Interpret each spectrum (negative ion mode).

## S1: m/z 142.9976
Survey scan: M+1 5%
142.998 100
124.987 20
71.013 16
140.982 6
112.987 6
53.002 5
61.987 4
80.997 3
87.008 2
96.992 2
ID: Ion formula C5H3O5-; adduct and structure open. Elutes at 6.1 min. Collision energy 30.
Annotated peaks: 142.998 = C5H3O5- (precursor); 112.987 = C4HO4- (CH2O lost); 96.992 = C4HO3- (CH2O2 lost); 87.008 = C3H3O3- (C2O2 lost); 80.997 = C4HO2- (CH2O3 lost); 71.013 = C3H3O2- (C2O3 lost); 53.002 = C3HO- (C2H2O4 lost)

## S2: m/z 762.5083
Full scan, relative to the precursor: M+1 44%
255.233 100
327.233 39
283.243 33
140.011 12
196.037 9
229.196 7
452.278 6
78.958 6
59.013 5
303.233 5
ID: phosphatidylethanolamine; PE 16:0_22:6; C43H74NO8P; [M-H]-. Elutes at 6.1 min. Collision energy 30.
Annotated peaks: 452.278 = C28H38NO4-; 229.196 = C17H25-; 196.037 = C5H11NO5P-; 140.011 = C2H7NO4P-; 78.958 = O3P-; 59.013 = C2H3O2-

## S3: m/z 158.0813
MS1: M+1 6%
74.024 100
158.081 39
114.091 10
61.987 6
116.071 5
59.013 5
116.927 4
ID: Likely formula C7H13NO3 ([M-H]-, ion C7H12NO3-). Class: Carboxylic acids and derivatives. Elutes at 6.1 min. Collision energy 30.
Annotated peaks: 158.081 = C7H12NO3- (precursor); 116.071 = C5H10NO2- (C2H2O lost); 114.091 = C6H12NO- (CO2 lost); 74.024 = C2H4NO2- (C5H8O lost); 59.013 = C2H3O2- (C5H9NO lost)
Ranked candidates for C7H13NO3 [M-H]-: Isovalerylglycine, CC(C)CC(=O)NCC(=O)O (0.08); Gly-C5:0, CCCCC(=O)NCC(=O)O (0.07); 2-methylbutyrylglycine, CCC(C)C(=O)NCC(=O)O (0.05); other (0.80)

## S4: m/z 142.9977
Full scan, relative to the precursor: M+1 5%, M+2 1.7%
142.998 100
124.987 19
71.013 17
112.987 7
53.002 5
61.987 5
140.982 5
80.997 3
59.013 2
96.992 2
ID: Ion formula C5H3O5-; adduct and structure open. Elutes at 6.1 min. Collision energy 30.
Annotated peaks: 142.998 = C5H3O5- (precursor); 112.987 = C4HO4- (CH2O lost); 96.992 = C4HO3- (CH2O2 lost); 80.997 = C4HO2- (CH2O3 lost); 71.013 = C3H3O2- (C2O3 lost); 59.013 = C2H3O2- (C3O3 lost); 53.002 = C3HO- (C2H2O4 lost)

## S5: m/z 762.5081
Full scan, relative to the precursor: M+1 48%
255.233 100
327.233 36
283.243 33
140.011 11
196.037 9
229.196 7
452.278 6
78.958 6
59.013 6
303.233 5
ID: Lipid: PE 16:0_22:6 (C43H74NO8P, [M-H]-). Chain lengths come from the fragments; sn-positions and double-bond positions are open. Elutes at 6.1 min. Collision energy 30.
Annotated peaks: 452.278 = C28H38NO4-; 229.196 = C17H25-; 196.037 = C5H11NO5P-; 140.011 = C2H7NO4P-; 78.958 = O3P-; 59.013 = C2H3O2-

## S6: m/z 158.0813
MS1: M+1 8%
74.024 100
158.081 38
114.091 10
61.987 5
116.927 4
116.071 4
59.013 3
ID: Likely formula C7H13NO3 ([M-H]-, ion C7H12NO3-). Class: Carboxylic acids and derivatives. Elutes at 6.1 min. Collision energy 30.
Annotated peaks: 158.081 = C7H12NO3- (precursor); 114.091 = C6H12NO- (CO2 lost); 74.024 = C2H4NO2- (C5H8O lost)
Ranked candidates for C7H13NO3 [M-H]-: Isovalerylglycine, CC(C)CC(=O)NCC(=O)O (0.08); Gly-C5:0, CCCCC(=O)NCC(=O)O (0.07); 2-methylbutyrylglycine, CCC(C)C(=O)NCC(=O)O (0.05); other (0.80)

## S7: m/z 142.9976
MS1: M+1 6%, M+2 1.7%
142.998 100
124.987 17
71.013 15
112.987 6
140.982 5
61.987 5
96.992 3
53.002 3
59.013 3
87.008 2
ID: Ion formula C5H3O5-; adduct and structure open. Elutes at 6.2 min. Collision energy 30.
Annotated peaks: 142.998 = C5H3O5- (precursor); 112.987 = C4HO4- (CH2O lost); 96.992 = C4HO3- (CH2O2 lost); 87.008 = C3H3O3- (C2O2 lost); 71.013 = C3H3O2- (C2O3 lost); 59.013 = C2H3O2- (C3O3 lost); 53.002 = C3HO- (C2H2O4 lost)

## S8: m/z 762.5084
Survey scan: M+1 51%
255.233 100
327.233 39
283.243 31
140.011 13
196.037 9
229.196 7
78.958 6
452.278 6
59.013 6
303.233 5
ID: phosphatidylethanolamine; PE 16:0_22:6; C43H74NO8P; [M-H]-. Elutes at 6.2 min. Collision energy 30.
Annotated peaks: 452.278 = C28H38NO4-; 229.196 = C17H25-; 196.037 = C5H11NO5P-; 140.011 = C2H7NO4P-; 78.958 = O3P-; 59.013 = C2H3O2-

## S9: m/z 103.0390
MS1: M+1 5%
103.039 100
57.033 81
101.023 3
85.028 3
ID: Ion formula C4H7O3-; adduct and structure open. Elutes at 6.2 min. Collision energy 30.
Annotated peaks: 103.039 = C4H7O3- (precursor); 57.033 = C3H5O- (CH2O2 lost)

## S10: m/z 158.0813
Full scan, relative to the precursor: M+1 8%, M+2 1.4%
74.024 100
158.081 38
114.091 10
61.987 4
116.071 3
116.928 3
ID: Likely formula C7H13NO3 ([M-H]-, ion C7H12NO3-). Class: Carboxylic acids and derivatives. Elutes at 6.2 min. Collision energy 30.
Annotated peaks: 158.081 = C7H12NO3- (precursor); 114.091 = C6H12NO- (CO2 lost); 74.024 = C2H4NO2- (C5H8O lost)
Ranked candidates for C7H13NO3 [M-H]-: Isovalerylglycine, CC(C)CC(=O)NCC(=O)O (0.08); Gly-C5:0, CCCCC(=O)NCC(=O)O (0.07); 2-methylbutyrylglycine, CCC(C)C(=O)NCC(=O)O (0.05); other (0.80)

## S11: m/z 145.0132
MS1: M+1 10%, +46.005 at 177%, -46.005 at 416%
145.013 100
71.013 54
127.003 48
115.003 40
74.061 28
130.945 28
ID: Tentative composition C5H5O5-. Elutes at 6.2 min. Collision energy 30.
Annotated peaks: 145.013 = C5H5O5- (precursor); 127.003 = C5H3O4- (H2O lost); 115.003 = C4H3O4- (CH2O lost); 71.013 = C3H3O2- (C2H2O3 lost)

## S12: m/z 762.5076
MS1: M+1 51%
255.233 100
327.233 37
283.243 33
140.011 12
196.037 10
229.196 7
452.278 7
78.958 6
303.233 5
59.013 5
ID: Level 3: PE 16:0_22:6 | C43H74NO8P | [M-H]-. Double-bond positions are not determined. Elutes at 6.2 min. Collision energy 30.
Annotated peaks: 303.233 = C20H31O2-; 255.233 = C16H31O2-; 229.196 = C17H25-; 196.037 = C5H11NO5P-; 140.011 = C2H7NO4P-; 78.958 = O3P-; 59.013 = C2H3O2-

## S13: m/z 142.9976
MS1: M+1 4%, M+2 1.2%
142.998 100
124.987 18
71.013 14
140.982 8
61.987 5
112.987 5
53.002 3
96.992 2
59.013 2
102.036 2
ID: Ion formula C5H3O5-; adduct and structure open. Elutes at 6.2 min. Collision energy 30.
Annotated peaks: 142.998 = C5H3O5- (precursor); 112.987 = C4HO4- (CH2O lost); 96.992 = C4HO3- (CH2O2 lost); 71.013 = C3H3O2- (C2O3 lost); 59.013 = C2H3O2- (C3O3 lost); 53.002 = C3HO- (C2H2O4 lost)

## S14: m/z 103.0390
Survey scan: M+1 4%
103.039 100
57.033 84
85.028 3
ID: Ion formula C4H7O3-; adduct and structure open. Elutes at 6.2 min. Collision energy 30.
Annotated peaks: 103.039 = C4H7O3- (precursor); 57.033 = C3H5O- (CH2O2 lost)

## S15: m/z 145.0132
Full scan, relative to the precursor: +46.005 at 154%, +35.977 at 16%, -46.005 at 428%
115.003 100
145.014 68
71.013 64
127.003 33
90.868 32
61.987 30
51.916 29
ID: Ion formula C5H5O5-; adduct and structure open. Elutes at 6.3 min. Collision energy 30.
Annotated peaks: 145.014 = C5H5O5- (precursor); 127.003 = C5H3O4- (H2O lost); 115.003 = C4H3O4- (CH2O lost); 71.013 = C3H3O2- (C2H2O3 lost)

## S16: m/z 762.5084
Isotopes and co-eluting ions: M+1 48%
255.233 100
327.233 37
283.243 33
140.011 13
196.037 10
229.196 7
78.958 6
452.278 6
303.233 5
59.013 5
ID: [M-H]- of PE 16:0_22:6, C43H74NO8P (rule-based lipid annotation). Elutes at 6.3 min. Collision energy 30.
Annotated peaks: 452.278 = C28H38NO4-; 229.196 = C17H25-; 196.037 = C5H11NO5P-; 140.011 = C2H7NO4P-; 78.958 = O3P-; 59.013 = C2H3O2-

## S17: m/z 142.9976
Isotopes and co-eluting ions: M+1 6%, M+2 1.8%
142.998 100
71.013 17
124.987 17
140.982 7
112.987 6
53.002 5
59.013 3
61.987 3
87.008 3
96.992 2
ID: Ion formula C5H3O5-; adduct and structure open. Elutes at 6.3 min. Collision energy 30.
Annotated peaks: 142.998 = C5H3O5- (precursor); 112.987 = C4HO4- (CH2O lost); 96.992 = C4HO3- (CH2O2 lost); 87.008 = C3H3O3- (C2O2 lost); 71.013 = C3H3O2- (C2O3 lost); 59.013 = C2H3O2- (C3O3 lost); 53.002 = C3HO- (C2H2O4 lost)

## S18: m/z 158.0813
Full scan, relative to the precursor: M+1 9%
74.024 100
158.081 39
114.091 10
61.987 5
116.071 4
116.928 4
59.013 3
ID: Likely formula C7H13NO3 ([M-H]-, ion C7H12NO3-). Class: Carboxylic acids and derivatives. Elutes at 6.3 min. Collision energy 30.
Annotated peaks: 158.081 = C7H12NO3- (precursor); 116.071 = C5H10NO2- (C2H2O lost); 114.091 = C6H12NO- (CO2 lost); 74.024 = C2H4NO2- (C5H8O lost)
Ranked candidates for C7H13NO3 [M-H]-: Isovalerylglycine, CC(C)CC(=O)NCC(=O)O (0.08); Gly-C5:0, CCCCC(=O)NCC(=O)O (0.07); 2-methylbutyrylglycine, CCC(C)C(=O)NCC(=O)O (0.05); other (0.80)

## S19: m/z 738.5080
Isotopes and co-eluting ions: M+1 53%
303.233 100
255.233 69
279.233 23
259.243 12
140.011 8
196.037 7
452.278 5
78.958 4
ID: Fragments are those of a phosphatidylethanolamine. Mass fits PE 16:0_20:4, C41H74NO8P, as [M-H]-. Elutes at 6.3 min. Collision energy 30.
Annotated peaks: 196.037 = C5H11NO5P-; 140.011 = C2H7NO4P-

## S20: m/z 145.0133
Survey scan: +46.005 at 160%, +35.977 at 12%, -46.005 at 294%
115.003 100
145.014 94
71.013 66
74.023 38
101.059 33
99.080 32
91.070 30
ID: Ion formula C5H5O5-; adduct and structure open. Elutes at 6.4 min. Collision energy 30.
Annotated peaks: 145.014 = C5H5O5- (precursor); 115.003 = C4H3O4- (CH2O lost); 71.013 = C3H3O2- (C2H2O3 lost)

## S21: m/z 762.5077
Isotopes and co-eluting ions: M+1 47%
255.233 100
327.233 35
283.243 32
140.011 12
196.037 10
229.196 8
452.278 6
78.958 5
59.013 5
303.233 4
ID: PE 16:0_22:6, C43H74NO8P, [M-H]-; phosphatidylethanolamine by its class-specific fragments. Elutes at 6.4 min. Collision energy 30.
Annotated peaks: 452.278 = C28H38NO4-; 229.196 = C17H25-; 196.037 = C5H11NO5P-; 140.011 = C2H7NO4P-; 78.958 = O3P-; 59.013 = C2H3O2-

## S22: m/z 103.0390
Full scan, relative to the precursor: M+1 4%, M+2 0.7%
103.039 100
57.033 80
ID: Ion formula C4H7O3-; adduct and structure open. Elutes at 6.4 min. Collision energy 30.
Annotated peaks: 103.039 = C4H7O3- (precursor); 57.033 = C3H5O- (CH2O2 lost)

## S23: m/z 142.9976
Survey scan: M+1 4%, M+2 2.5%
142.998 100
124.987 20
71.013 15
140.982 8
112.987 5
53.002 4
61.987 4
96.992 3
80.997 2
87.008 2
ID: Ion formula C5H3O5-; adduct and structure open. Elutes at 6.4 min. Collision energy 30.
Annotated peaks: 142.998 = C5H3O5- (precursor); 112.987 = C4HO4- (CH2O lost); 96.992 = C4HO3- (CH2O2 lost); 87.008 = C3H3O3- (C2O2 lost); 80.997 = C4HO2- (CH2O3 lost); 71.013 = C3H3O2- (C2O3 lost); 53.002 = C3HO- (C2H2O4 lost)

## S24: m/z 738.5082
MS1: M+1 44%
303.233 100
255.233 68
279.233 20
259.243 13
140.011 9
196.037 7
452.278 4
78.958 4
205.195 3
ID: Fragments are those of a phosphatidylethanolamine. Mass fits PE 16:0_20:4, C41H74NO8P, as [M-H]-. Double-bond positions are not determined. Elutes at 6.4 min. Collision energy 30.
Annotated peaks: 279.233 = C18H31O2-; 196.037 = C5H11NO5P-; 140.011 = C2H7NO4P-

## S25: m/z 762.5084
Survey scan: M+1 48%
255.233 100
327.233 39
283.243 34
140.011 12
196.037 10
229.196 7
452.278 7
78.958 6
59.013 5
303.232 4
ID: PE 16:0_22:6, C43H74NO8P, [M-H]-; phosphatidylethanolamine by its class-specific fragments. Elutes at 6.4 min. Collision energy 30.
Annotated peaks: 452.278 = C28H38NO4-; 229.196 = C17H25-; 196.037 = C5H11NO5P-; 140.011 = C2H7NO4P-; 78.958 = O3P-; 59.013 = C2H3O2-

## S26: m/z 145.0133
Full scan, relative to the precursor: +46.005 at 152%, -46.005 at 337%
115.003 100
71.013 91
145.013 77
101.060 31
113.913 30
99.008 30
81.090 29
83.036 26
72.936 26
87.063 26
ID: Ion formula C5H5O5-; adduct and structure open. Elutes at 6.4 min. Collision energy 30.
Annotated peaks: 145.013 = C5H5O5- (precursor); 115.003 = C4H3O4- (CH2O lost); 99.008 = C4H3O3- (CH2O2 lost); 71.013 = C3H3O2- (C2H2O3 lost)

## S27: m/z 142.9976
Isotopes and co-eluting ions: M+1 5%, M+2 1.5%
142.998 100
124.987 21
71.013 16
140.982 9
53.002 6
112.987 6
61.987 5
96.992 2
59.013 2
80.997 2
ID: Ion formula C5H3O5-; adduct and structure open. Elutes at 6.4 min. Collision energy 30.
Annotated peaks: 142.998 = C5H3O5- (precursor); 112.987 = C4HO4- (CH2O lost); 96.992 = C4HO3- (CH2O2 lost); 80.997 = C4HO2- (CH2O3 lost); 71.013 = C3H3O2- (C2O3 lost); 59.013 = C2H3O2- (C3O3 lost); 53.002 = C3HO- (C2H2O4 lost)

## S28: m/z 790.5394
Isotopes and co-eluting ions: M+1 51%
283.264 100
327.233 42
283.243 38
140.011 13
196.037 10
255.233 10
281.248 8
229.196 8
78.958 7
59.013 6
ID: Lipid: PE 18:0_22:6 (C45H78NO8P, [M-H]-). Elutes at 6.5 min. Collision energy 30.
Annotated peaks: 229.196 = C17H25-; 196.037 = C5H11NO5P-; 140.011 = C2H7NO4P-; 78.958 = O3P-; 59.013 = C2H3O2-

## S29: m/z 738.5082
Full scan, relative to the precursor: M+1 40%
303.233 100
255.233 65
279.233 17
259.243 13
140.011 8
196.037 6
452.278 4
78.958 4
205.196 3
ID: Level 3: PE 16:0_20:4 | C41H74NO8P | [M-H]-. Elutes at 6.5 min. Collision energy 30.
Annotated peaks: 279.233 = C18H31O2-; 259.243 = C19H31-; 196.037 = C5H11NO5P-; 140.011 = C2H7NO4P-

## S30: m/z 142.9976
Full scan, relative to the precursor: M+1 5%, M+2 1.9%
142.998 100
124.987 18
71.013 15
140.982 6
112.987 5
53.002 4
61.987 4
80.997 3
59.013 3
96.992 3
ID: Ion formula C5H3O5-; adduct and structure open. Elutes at 6.5 min. Collision energy 30.
Annotated peaks: 142.998 = C5H3O5- (precursor); 112.987 = C4HO4- (CH2O lost); 96.992 = C4HO3- (CH2O2 lost); 80.997 = C4HO2- (CH2O3 lost); 71.013 = C3H3O2- (C2O3 lost); 59.013 = C2H3O2- (C3O3 lost); 53.002 = C3HO- (C2H2O4 lost)

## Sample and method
Sample origin: Mus musculus
MS platform: Thermo Q Exactive HF-X Orbitrap
Sample metadata: method: HILIC negative mode; genotype: hepatic Pptc7 knockout; extract: acetonitrile/methanol/water 4/4/2; treatment: fasting 18 h; material: Liver; chromatography: HILIC; Merck ZIC-HILIC (2.1x100 mm, 3.5 μm)
Project: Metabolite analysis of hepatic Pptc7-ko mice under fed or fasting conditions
